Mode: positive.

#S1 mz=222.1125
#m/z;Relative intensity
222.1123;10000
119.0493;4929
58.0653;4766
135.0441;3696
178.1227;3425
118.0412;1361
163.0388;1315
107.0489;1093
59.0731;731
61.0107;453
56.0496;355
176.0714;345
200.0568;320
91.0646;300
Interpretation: The ion is C12H16NO3+. It comes off at 84 s.
Annotated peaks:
- 56.0496 = C3H6N+
- 58.0653 = C3H8N+
- 107.0489 = C7H7O+
- 118.0412 = C8H6O+•
- 119.0493 = C8H7O+
- 135.0441 = C8H7O2+ loss of C4H9NO
- 163.0388 = C9H7O3+ loss of C3H9N
- 176.0714 = C10H10NO2+ loss of C2H6O
- 178.1227 = C11H16NO+ loss of CO2
- 222.1123 = C12H16NO3+ (precursor)

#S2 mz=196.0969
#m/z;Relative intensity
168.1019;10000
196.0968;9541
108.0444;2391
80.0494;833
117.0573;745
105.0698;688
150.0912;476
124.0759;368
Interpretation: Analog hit: fusaric acid | CCCCc1ccc(C(=O)O)nc1 | [M+H]+ | delta +15.9949 | +O. So [M+H]+ of C10H13NO3. The link is tentative. It comes off at 82 s.
Annotated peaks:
- 80.0494 = C5H6N+
- 105.0698 = C8H9+ loss of C2H5NO3
- 108.0444 = C6H6NO+ loss of C4H8O2
- 124.0759 = C7H10NO+ loss of C3H4O2
- 150.0912 = C9H12NO+ loss of CH2O2
- 168.1019 = C9H14NO2+ loss of CO
- 196.0968 = C10H14NO3+ (precursor)

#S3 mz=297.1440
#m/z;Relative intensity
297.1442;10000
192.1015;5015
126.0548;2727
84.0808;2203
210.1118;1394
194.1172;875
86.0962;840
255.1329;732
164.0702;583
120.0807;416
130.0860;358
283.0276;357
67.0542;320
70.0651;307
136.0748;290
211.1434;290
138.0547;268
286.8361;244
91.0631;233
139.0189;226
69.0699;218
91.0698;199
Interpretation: Ion C14H21N2O5+, likely [M+H]+ of C14H20N2O5; structure open. Likely class: Carboxylic acids and derivatives. It comes off at 85 s.
Chance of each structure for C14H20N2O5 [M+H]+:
- CC(=O)NC(CCCCn1cc(O)c(=O)cc1C)C(=O)O (in silico) 7%
- CC(=O)NC(CCCCn1ccc(=O)c(O)c1C)C(=O)O (in silico) 5%
- CC(=O)NC(CCCCNCC(=O)c1ccco1)C(=O)O (in silico) 4%
- none of these 84%
Annotated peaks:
- 67.0542 = C5H7+
- 69.0699 = C5H9+
- 70.0651 = C4H8N+
- 84.0808 = C5H10N+
- 86.0962 = C5H12N+
- 120.0807 = C8H10N+
- 126.0548 = C6H8NO2+
- 130.0860 = C6H12NO2+
- 136.0748 = C8H10NO+
- 138.0547 = C7H8NO2+
- 164.0702 = C9H10NO2+
- 192.1015 = C11H14NO2+
- 194.1172 = C11H16NO2+
- 210.1118 = C11H16NO3+ loss of C3H5NO2
- 211.1434 = C11H19N2O2+ loss of C3H2O3
- 255.1329 = C12H19N2O4+ loss of C2H2O
- 297.1442 = C14H21N2O5+ (precursor)

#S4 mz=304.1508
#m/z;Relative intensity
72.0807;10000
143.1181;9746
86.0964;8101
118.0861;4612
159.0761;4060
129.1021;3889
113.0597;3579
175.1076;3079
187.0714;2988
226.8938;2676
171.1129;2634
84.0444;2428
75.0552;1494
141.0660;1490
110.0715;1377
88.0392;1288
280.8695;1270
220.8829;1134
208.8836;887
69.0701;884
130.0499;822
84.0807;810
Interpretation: Ion C12H22N3O6+, likely [M+H]+ of C12H21N3O6; structure open. It comes off at 77 s.
Chance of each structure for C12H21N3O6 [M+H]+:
- Gly-Ile-Asp, CCC(C)C(NC(=O)CN)C(=O)NC(CC(=O)O)C(=O)O 9%
- Gly-Leu-Asp, CC(C)CC(NC(=O)CN)C(=O)NC(CC(=O)O)C(=O)O 4%
- none of these 87%
Annotated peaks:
- 69.0701 = C5H9+
- 72.0807 = C4H10N+
- 75.0552 = C2H7N2O+
- 84.0444 = C4H6NO+
- 84.0807 = C5H10N+
- 86.0964 = C5H12N+
- 88.0392 = C3H6NO2+
- 110.0715 = C5H8N3+
- 113.0597 = C6H9O2+
- 118.0861 = C5H12NO2+
- 129.1021 = C6H13N2O+
- 130.0499 = C5H8NO3+
- 141.0660 = C6H9N2O2+
- 143.1181 = C7H15N2O+
- 159.0761 = C6H11N2O3+
- 171.1129 = C8H15N2O2+
- 175.1076 = C7H15N2O3+
- 187.0714 = C7H11N2O4+

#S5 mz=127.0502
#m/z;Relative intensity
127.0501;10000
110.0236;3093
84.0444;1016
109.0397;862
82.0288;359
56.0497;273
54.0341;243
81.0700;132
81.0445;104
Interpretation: Level 2: Thymine | C5H6N2O2 | [M+H]+ | Cc1cnc(O)nc1O. It comes off at 82 s.
Annotated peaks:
- 54.0341 = C3H4N+ loss of C2H3NO2
- 56.0497 = C3H6N+ loss of C2HNO2
- 81.0445 = C4H5N2+ loss of CH2O2
- 82.0288 = C4H4NO+ loss of CH3NO
- 84.0444 = C4H6NO+ loss of HNCO
- 109.0397 = C5H5N2O+ loss of H2O
- 110.0236 = C5H4NO2+ loss of NH3
- 127.0501 = C5H7N2O2+ (precursor)

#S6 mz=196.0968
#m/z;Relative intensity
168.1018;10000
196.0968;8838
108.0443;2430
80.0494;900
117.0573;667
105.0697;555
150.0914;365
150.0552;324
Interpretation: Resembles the [M+H]+ spectrum of fusaric acid (CCCCc1ccc(C(=O)O)nc1, m/z 180.1019); the precursor differs by +O. Ion C10H14NO3+, neutral C10H13NO3. Treat the relationship as a lead only. It comes off at 85 s.
Annotated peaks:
- 80.0494 = C5H6N+
- 105.0697 = C8H9+ loss of C2H5NO3
- 108.0443 = C6H6NO+ loss of C4H8O2
- 150.0914 = C9H12NO+ loss of CH2O2
- 168.1018 = C9H14NO2+ loss of CO
- 196.0968 = C10H14NO3+ (precursor)

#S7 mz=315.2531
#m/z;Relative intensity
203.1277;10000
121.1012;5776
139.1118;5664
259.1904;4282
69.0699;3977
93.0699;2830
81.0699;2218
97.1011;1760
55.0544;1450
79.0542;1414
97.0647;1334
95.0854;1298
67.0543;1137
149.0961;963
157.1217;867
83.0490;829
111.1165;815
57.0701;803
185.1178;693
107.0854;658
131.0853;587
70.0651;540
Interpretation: Dibutyl sebacate, C18H34O4, [M+H]+, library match (level 2). SMILES CCCCOC(=O)CCCCCCCCC(=O)OCCCC. It comes off at 78 s.
Annotated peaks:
- 55.0544 = C4H7+
- 57.0701 = C4H9+
- 67.0543 = C5H7+
- 69.0699 = C5H9+
- 79.0542 = C6H7+
- 81.0699 = C6H9+
- 83.0490 = C5H7O+
- 93.0699 = C7H9+
- 95.0854 = C7H11+
- 97.0647 = C6H9O+
- 97.1011 = C7H13+
- 107.0854 = C8H11+
- 111.1165 = C8H15+
- 121.1012 = C9H13+
- 131.0853 = C10H11+
- 139.1118 = C9H15O+
- 149.0961 = C10H13O+
- 157.1217 = C9H17O2+
- 185.1178 = C10H17O3+
- 203.1277 = C10H19O4+
- 259.1904 = C14H27O4+ loss of C4H8

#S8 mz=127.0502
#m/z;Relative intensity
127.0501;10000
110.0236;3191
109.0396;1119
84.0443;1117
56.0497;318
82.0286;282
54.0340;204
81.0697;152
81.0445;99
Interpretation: Thymine, C5H6N2O2, [M+H]+, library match (level 2). SMILES Cc1cnc(O)nc1O. Class: Diazines. It comes off at 85 s.
Annotated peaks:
- 54.0340 = C3H4N+ loss of C2H3NO2
- 56.0497 = C3H6N+ loss of C2HNO2
- 81.0445 = C4H5N2+ loss of CH2O2
- 82.0286 = C4H4NO+ loss of CH3NO
- 84.0443 = C4H6NO+ loss of HNCO
- 109.0396 = C5H5N2O+ loss of H2O
- 110.0236 = C5H4NO2+ loss of NH3
- 127.0501 = C5H7N2O2+ (precursor)

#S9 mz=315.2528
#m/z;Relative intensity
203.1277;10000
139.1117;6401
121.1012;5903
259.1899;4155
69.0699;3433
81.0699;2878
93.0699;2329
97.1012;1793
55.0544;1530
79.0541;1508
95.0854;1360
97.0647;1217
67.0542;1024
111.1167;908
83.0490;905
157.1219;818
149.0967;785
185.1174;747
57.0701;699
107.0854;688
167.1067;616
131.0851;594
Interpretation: Dibutyl sebacate, C18H34O4, [M+H]+, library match (level 2). SMILES O=C(CCCCCCCCC(=O)OCCCC)OCCCC. (Fatty Acyls). It comes off at 86 s.
Annotated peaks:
- 55.0544 = C4H7+
- 57.0701 = C4H9+
- 67.0542 = C5H7+
- 69.0699 = C5H9+
- 79.0541 = C6H7+
- 81.0699 = C6H9+
- 83.0490 = C5H7O+
- 93.0699 = C7H9+
- 95.0854 = C7H11+
- 97.0647 = C6H9O+
- 97.1012 = C7H13+
- 107.0854 = C8H11+
- 111.1167 = C8H15+
- 121.1012 = C9H13+
- 131.0851 = C10H11+
- 139.1117 = C9H15O+
- 149.0967 = C10H13O+
- 157.1219 = C9H17O2+
- 167.1067 = C10H15O2+
- 185.1174 = C10H17O3+
- 203.1277 = C10H19O4+
- 259.1899 = C14H27O4+ loss of C4H8

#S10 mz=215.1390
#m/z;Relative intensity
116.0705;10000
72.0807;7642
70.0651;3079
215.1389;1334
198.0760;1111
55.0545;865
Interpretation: C10H18N2O3, seen as [M+H]+. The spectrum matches Valylproline, CC(C)C(N)C(=O)N1CCCC1C(=O)O (MSI level 2). Belongs to Organic acids and derivatives > Carboxylic acids and derivatives. It comes off at 83 s.
Annotated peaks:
- 55.0545 = C4H7+
- 70.0651 = C4H8N+ pyrrolinium (proline/pyrrolidine immonium)
- 72.0807 = C4H10N+ valine immonium
- 116.0705 = C5H10NO2+ loss of C5H9NO
- 215.1389 = C10H19N2O3+ (precursor)

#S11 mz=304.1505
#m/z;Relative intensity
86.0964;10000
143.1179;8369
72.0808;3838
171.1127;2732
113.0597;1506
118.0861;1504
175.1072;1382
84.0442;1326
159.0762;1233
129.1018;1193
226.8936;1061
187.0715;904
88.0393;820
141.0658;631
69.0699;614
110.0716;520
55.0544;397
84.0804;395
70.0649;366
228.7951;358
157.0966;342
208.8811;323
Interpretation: Ion C12H22N3O6+, likely [M+H]+ of C12H21N3O6; structure open. It comes off at 81 s.
Chance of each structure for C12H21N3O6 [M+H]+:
- Gly-Ile-Asp, CCC(C)C(NC(=O)CN)C(=O)NC(CC(=O)O)C(=O)O 25%
- Gly-Leu-Asp, CC(C)CC(NC(=O)CN)C(=O)NC(CC(=O)O)C(=O)O 8%
- none of these 67%
Annotated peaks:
- 69.0699 = C5H9+
- 72.0808 = C4H10N+
- 84.0442 = C4H6NO+
- 86.0964 = C5H12N+
- 88.0393 = C3H6NO2+
- 110.0716 = C5H8N3+
- 113.0597 = C6H9O2+
- 118.0861 = C5H12NO2+
- 129.1018 = C6H13N2O+
- 141.0658 = C6H9N2O2+
- 143.1179 = C7H15N2O+
- 159.0762 = C6H11N2O3+
- 171.1127 = C8H15N2O2+
- 175.1072 = C7H15N2O3+
- 187.0715 = C7H11N2O4+

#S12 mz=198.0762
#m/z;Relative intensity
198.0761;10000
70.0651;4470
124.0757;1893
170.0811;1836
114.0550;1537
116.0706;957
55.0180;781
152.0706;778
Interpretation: The ion is C9H12NO4+. Likely class: Carboxylic acids and derivatives. It comes off at 81 s.
Annotated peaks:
- 55.0180 = C3H3O+
- 70.0651 = C4H8N+
- 114.0550 = C5H8NO2+ loss of C4H4O2
- 116.0706 = C5H10NO2+ loss of C4H2O2
- 124.0757 = C7H10NO+ loss of C2H2O3
- 152.0706 = C8H10NO2+ loss of CH2O2
- 170.0811 = C8H12NO3+ loss of CO
- 198.0761 = C9H12NO4+ (precursor)

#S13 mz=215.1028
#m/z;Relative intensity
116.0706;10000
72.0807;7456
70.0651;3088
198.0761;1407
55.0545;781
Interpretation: Ion C9H15N2O4+, likely [M+H]+ of C9H14N2O4; structure open. Likely class: Carboxylic acids and derivatives. It comes off at 87 s.
Chance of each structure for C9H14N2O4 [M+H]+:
- NC(=O)CCC(=O)N1CCCC1C(=O)O (in silico) 18%
- none of these 82%
Annotated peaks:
- 55.0545 = C4H7+
- 70.0651 = C4H8N+
- 72.0807 = C4H10N+
- 116.0706 = C5H10NO2+ loss of C4H5NO2
- 198.0761 = C9H12NO4+ loss of NH3

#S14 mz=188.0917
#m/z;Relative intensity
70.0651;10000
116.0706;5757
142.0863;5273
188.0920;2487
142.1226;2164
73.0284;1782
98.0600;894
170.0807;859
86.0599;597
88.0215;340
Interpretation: Ion C8H14NO4+, likely [M+H]+ of C8H13NO4; structure open. Likely class: Carboxylic acids and derivatives. It comes off at 83 s.
Chance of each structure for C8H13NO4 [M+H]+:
- 3-hydroxypropionyl proline, O=C(O)C1CCCN1C(=O)CCO (in silico) 12%
- none of these 88%
Annotated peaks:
- 70.0651 = C4H8N+
- 73.0284 = C3H5O2+
- 86.0599 = C4H8NO+
- 98.0600 = C5H8NO+ loss of C3H6O3
- 116.0706 = C5H10NO2+ loss of C3H4O2
- 142.0863 = C7H12NO2+ loss of CH2O2
- 170.0807 = C8H12NO3+ loss of H2O
- 188.0920 = C8H14NO4+ (precursor)

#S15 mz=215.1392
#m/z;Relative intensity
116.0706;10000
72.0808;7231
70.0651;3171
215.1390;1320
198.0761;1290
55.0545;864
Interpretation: Valylproline, C10H18N2O3, [M+H]+, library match (level 2). SMILES CC(C)C(N)C(=O)N1CCCC1C(=O)O. Compound class: Organic acids and derivatives / Carboxylic acids and derivatives. It comes off at 79 s.
Annotated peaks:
- 55.0545 = C4H7+
- 70.0651 = C4H8N+ pyrrolinium (proline/pyrrolidine immonium)
- 72.0808 = C4H10N+ valine immonium
- 116.0706 = C5H10NO2+ loss of C5H9NO
- 215.1390 = C10H19N2O3+ (precursor)

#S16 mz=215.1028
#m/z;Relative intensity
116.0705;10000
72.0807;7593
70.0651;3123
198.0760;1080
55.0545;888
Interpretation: Ion C9H15N2O4+, likely [M+H]+ of C9H14N2O4; structure open. It comes off at 84 s.
Chance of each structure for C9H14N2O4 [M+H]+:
- NC(=O)CCC(=O)N1CCCC1C(=O)O (in silico) 18%
- none of these 82%
Annotated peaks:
- 55.0545 = C4H7+
- 70.0651 = C4H8N+
- 72.0807 = C4H10N+
- 116.0705 = C5H10NO2+ loss of C4H5NO2
- 198.0760 = C9H12NO4+ loss of NH3

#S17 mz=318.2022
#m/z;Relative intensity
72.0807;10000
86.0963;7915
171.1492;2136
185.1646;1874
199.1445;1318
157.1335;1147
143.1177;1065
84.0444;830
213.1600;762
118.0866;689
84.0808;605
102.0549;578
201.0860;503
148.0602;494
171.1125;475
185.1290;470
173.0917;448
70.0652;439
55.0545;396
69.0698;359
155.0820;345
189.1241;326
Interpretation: Ion C14H28N3O5+, likely [M+H]+ of C14H27N3O5; structure open. Likely class: Polypeptides. It comes off at 85 s.
Chance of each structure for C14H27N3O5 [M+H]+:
- Val-Ile-Ser, CCC(C)C(NC(=O)C(N)C(C)C)C(=O)NC(CO)C(=O)O 13%
- Val-Leu-Ser, CC(C)CC(NC(=O)C(N)C(C)C)C(=O)NC(CO)C(=O)O 6%
- Ile-Val-Ser, CCC(C)C(N)C(=O)NC(C(=O)NC(CO)C(=O)O)C(C)C 6%
- Leu-Val-Ser, CC(C)CC(N)C(=O)NC(C(=O)NC(CO)C(=O)O)C(C)C 3%
- none of these 72%
Annotated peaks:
- 70.0652 = C4H8N+
- 72.0807 = C4H10N+
- 84.0444 = C4H6NO+
- 84.0808 = C5H10N+
- 86.0963 = C5H12N+
- 102.0549 = C4H8NO2+
- 118.0866 = C5H12NO2+
- 143.1177 = C7H15N2O+
- 148.0602 = C5H10NO4+
- 157.1335 = C8H17N2O+
- 171.1125 = C8H15N2O2+
- 171.1492 = C9H19N2O+
- 173.0917 = C7H13N2O3+
- 185.1290 = C9H17N2O2+
- 185.1646 = C10H21N2O+
- 199.1445 = C10H19N2O2+
- 201.0860 = C8H13N2O4+
- 213.1600 = C11H21N2O2+

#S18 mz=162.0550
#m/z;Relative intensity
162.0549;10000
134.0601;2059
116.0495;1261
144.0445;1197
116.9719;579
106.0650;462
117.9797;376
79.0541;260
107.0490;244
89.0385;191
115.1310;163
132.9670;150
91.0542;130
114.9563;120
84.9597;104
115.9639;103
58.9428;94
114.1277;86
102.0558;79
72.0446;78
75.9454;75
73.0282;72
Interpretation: Ion C9H8NO2+, likely [M+H]+ of C9H7NO2; structure open. Likely class: Quinolines and derivatives. It comes off at 77 s.
Chance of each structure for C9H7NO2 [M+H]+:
- Quinoline-4,8-diol, Oc1ccnc2c(O)cccc12 6%
- quinoline-2,6-diol, Oc1ccc2nc(O)ccc2c1 5%
- 1,5-isoquinolinediol, O=c1[nH]ccc2c(O)cccc12 4%
- 4,6-Dihydroxyquinoline, O=c1cc[nH]c2ccc(O)cc12 4%
- none of these 81%
Annotated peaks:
- 79.0541 = C6H7+ loss of C3HNO2
- 89.0385 = C7H5+ loss of C2H3NO2
- 91.0542 = C7H7+ loss of C2HNO2
- 106.0650 = C7H8N+ loss of C2O2
- 107.0490 = C7H7O+ loss of C2HNO
- 116.0495 = C8H6N+ loss of CH2O2
- 134.0601 = C8H8NO+ loss of CO
- 144.0445 = C9H6NO+ loss of H2O
- 162.0549 = C9H8NO2+ (precursor)

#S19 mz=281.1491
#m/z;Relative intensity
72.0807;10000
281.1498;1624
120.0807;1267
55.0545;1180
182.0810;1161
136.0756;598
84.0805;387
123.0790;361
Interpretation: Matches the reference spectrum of Val-Tyr. Formula C14H20N2O4, ion [M+H]+, structure CC(C)C(N)C(=O)NC(Cc1ccc(O)cc1)C(=O)O. It comes off at 86 s.
Annotated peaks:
- 55.0545 = C4H7+
- 72.0807 = C4H10N+ valine immonium
- 136.0756 = C8H10NO+ tyrosine immonium
- 182.0810 = C9H12NO3+ loss of C5H9NO
- 281.1498 = C14H21N2O4+ (precursor)

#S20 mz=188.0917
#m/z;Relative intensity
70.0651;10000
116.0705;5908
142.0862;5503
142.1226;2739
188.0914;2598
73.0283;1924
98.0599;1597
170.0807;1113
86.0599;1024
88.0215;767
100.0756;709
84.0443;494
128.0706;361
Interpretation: Ion C8H14NO4+, likely [M+H]+ of C8H13NO4; structure open. Likely class: Carboxylic acids and derivatives. It comes off at 87 s.
Chance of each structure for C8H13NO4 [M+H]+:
- 3-hydroxypropionyl proline, O=C(O)C1CCCN1C(=O)CCO (in silico) 12%
- none of these 88%
Annotated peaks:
- 70.0651 = C4H8N+
- 73.0283 = C3H5O2+
- 84.0443 = C4H6NO+
- 86.0599 = C4H8NO+
- 98.0599 = C5H8NO+ loss of C3H6O3
- 100.0756 = C5H10NO+ loss of C3H4O3
- 116.0705 = C5H10NO2+ loss of C3H4O2
- 142.0862 = C7H12NO2+ loss of CH2O2
- 170.0807 = C8H12NO3+ loss of H2O
- 188.0914 = C8H14NO4+ (precursor)

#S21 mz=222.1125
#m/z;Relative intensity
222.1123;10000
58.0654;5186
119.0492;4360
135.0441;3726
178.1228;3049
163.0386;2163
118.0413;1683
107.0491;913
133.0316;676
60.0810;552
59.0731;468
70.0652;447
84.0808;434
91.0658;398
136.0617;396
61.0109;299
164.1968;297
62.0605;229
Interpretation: The ion is C12H16NO3+. It comes off at 80 s.
Annotated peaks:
- 58.0654 = C3H8N+
- 60.0810 = C3H10N+
- 62.0605 = C2H8NO+
- 70.0652 = C4H8N+
- 84.0808 = C5H10N+
- 107.0491 = C7H7O+
- 118.0413 = C8H6O+•
- 119.0492 = C8H7O+
- 135.0441 = C8H7O2+ loss of C4H9NO
- 163.0386 = C9H7O3+ loss of C3H9N
- 178.1228 = C11H16NO+ loss of CO2
- 222.1123 = C12H16NO3+ (precursor)

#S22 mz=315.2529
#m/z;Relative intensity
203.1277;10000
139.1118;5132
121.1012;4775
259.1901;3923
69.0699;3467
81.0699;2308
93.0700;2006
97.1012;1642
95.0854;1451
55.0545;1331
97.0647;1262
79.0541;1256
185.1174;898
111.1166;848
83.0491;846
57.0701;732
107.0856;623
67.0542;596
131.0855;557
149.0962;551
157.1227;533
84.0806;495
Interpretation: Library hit: Dibutyl sebacate; C18H34O4; [M+H]+; CCCCOC(=O)CCCCCCCCC(=O)OCCCC. It comes off at 82 s.
Annotated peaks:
- 55.0545 = C4H7+
- 57.0701 = C4H9+
- 67.0542 = C5H7+
- 69.0699 = C5H9+
- 79.0541 = C6H7+
- 81.0699 = C6H9+
- 83.0491 = C5H7O+
- 93.0700 = C7H9+
- 95.0854 = C7H11+
- 97.0647 = C6H9O+
- 97.1012 = C7H13+
- 107.0856 = C8H11+
- 111.1166 = C8H15+
- 121.1012 = C9H13+
- 131.0855 = C10H11+
- 139.1118 = C9H15O+
- 149.0962 = C10H13O+
- 157.1227 = C9H17O2+
- 185.1174 = C10H17O3+
- 203.1277 = C10H19O4+
- 259.1901 = C14H27O4+ loss of C4H8

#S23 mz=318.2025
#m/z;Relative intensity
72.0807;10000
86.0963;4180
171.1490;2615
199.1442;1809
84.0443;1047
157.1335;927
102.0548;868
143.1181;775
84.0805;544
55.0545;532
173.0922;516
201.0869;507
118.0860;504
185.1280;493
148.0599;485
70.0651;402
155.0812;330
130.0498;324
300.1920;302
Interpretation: Ion C14H28N3O5+, likely [M+H]+ of C14H27N3O5; structure open. It comes off at 81 s.
Annotated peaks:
- 55.0545 = C4H7+
- 70.0651 = C4H8N+
- 72.0807 = C4H10N+
- 84.0443 = C4H6NO+
- 84.0805 = C5H10N+
- 86.0963 = C5H12N+
- 102.0548 = C4H8NO2+
- 118.0860 = C5H12NO2+
- 143.1181 = C7H15N2O+
- 148.0599 = C5H10NO4+
- 157.1335 = C8H17N2O+
- 171.1490 = C9H19N2O+
- 173.0922 = C7H13N2O3+
- 185.1280 = C9H17N2O2+
- 199.1442 = C10H19N2O2+
- 201.0869 = C8H13N2O4+

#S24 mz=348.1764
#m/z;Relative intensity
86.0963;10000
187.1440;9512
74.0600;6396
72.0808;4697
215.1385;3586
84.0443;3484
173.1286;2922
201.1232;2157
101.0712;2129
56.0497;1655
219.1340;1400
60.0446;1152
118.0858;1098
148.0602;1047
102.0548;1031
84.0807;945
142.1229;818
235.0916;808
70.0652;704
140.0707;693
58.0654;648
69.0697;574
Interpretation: Ion C14H26N3O7+, likely [M+H]+ of C14H25N3O7; structure open. It comes off at 80 s.
Annotated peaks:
- 56.0497 = C3H6N+
- 58.0654 = C3H8N+
- 60.0446 = C2H6NO+
- 69.0697 = C5H9+
- 70.0652 = C4H8N+
- 72.0808 = C4H10N+
- 74.0600 = C3H8NO+
- 84.0443 = C4H6NO+
- 84.0807 = C5H10N+
- 86.0963 = C5H12N+
- 101.0712 = C4H9N2O+
- 102.0548 = C4H8NO2+
- 118.0858 = C5H12NO2+
- 140.0707 = C7H10NO2+
- 142.1229 = C8H16NO+
- 148.0602 = C5H10NO4+
- 173.1286 = C8H17N2O2+
- 187.1440 = C9H19N2O2+
- 201.1232 = C9H17N2O3+
- 215.1385 = C10H19N2O3+
- 219.1340 = C9H19N2O4+
- 235.0916 = C8H15N2O6+

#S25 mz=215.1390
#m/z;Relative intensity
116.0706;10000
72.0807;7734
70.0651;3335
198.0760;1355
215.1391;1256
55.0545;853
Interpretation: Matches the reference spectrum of Valylproline. Formula C10H18N2O3, ion [M+H]+, structure CC(C)C(N)C(=O)N1CCCC1C(=O)O. Belongs to Organic acids and derivatives / Carboxylic acids and derivatives. It comes off at 87 s.
Annotated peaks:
- 55.0545 = C4H7+
- 70.0651 = C4H8N+ pyrrolinium (proline/pyrrolidine immonium)
- 72.0807 = C4H10N+ valine immonium
- 116.0706 = C5H10NO2+ loss of C5H9NO
- 215.1391 = C10H19N2O3+ (precursor)

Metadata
Organism: Mus musculus
Instrument: Q Exactive
Preparation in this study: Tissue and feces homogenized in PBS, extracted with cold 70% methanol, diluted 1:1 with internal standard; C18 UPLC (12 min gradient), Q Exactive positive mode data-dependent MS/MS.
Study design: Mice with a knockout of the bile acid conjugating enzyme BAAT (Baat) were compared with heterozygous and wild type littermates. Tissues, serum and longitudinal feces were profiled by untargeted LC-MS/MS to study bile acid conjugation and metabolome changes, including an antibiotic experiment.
Extract: 70% methanol
Genotype: wild type
Material: feces
Data set: BAAT knockout mouse metabolome
Keywords: Mouse, bile acid, BAAT
Repository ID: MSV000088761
